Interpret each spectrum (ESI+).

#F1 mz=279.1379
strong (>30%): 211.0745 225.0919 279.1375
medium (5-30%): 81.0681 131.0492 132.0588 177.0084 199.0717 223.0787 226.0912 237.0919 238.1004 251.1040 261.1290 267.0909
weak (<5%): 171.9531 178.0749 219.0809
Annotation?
Fragment formulas: 237.0919 C16H13O2+, 225.0919 C15H13O2+, 211.0745 C14H11O2+. The ion is C19H19O2+. It comes off at 3.2 min.

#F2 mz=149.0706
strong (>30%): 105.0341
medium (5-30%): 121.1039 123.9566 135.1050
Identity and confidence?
Ion C8H9N2O+, likely [M+H]+ of C8H8N2O; structure open. It comes off at 12.6 min.
Possible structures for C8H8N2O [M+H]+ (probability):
2-hydrazinylidene-1-phenylethanone, NN=CC(=O)c1ccccc1 (0.15)
something else (0.85)

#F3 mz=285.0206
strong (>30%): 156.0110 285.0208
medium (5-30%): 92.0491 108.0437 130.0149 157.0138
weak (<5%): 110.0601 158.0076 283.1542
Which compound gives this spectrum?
Assigned ions: 156.0110 C6H6NO2S+, 108.0437 C6H6NO+. The ion is C10H10ClN4O2S+. Likely class: Benzene and substituted derivatives. It comes off at 2.5 min.

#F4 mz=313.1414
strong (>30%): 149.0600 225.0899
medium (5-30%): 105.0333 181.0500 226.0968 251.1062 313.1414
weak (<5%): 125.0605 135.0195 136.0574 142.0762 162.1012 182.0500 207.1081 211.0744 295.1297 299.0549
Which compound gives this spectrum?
Fragments: 251.1062 C17H15O2+, 225.0899 C15H13O2+, 181.0500 C9H9O4+, 149.0600 C9H9O2+, 125.0605 C7H9O2+, 105.0333 C7H5O+. The ion is C19H21O4+. It comes off at 2.6 min.

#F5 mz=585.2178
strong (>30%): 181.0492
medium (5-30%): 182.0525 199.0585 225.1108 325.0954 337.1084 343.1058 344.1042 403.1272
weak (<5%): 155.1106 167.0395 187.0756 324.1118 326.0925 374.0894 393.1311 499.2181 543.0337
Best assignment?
Assigned ions: 324.1118 C21H14N3O+, 181.0492 C9H9O4+. Ion C27H28F3N8O4+; neutral C27H27F3N8O4, RDBE 17; structure open. It comes off at 3.2 min.

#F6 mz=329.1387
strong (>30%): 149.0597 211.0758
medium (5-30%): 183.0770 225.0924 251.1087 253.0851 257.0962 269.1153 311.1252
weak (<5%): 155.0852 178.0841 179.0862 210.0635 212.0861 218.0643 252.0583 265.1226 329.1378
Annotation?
Fragment formulas: 253.0851 C16H13O3+, 211.0758 C14H11O2+, 149.0597 C9H9O2+. The ion is C19H21O5+. It comes off at 3.0 min.

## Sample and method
Sample origin: Homo sapiens
Instrument: maXis
Preparation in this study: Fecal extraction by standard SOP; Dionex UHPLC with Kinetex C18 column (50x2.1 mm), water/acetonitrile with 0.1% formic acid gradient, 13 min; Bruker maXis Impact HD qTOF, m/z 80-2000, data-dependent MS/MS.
Material: feces
Title: Danone fermentation study
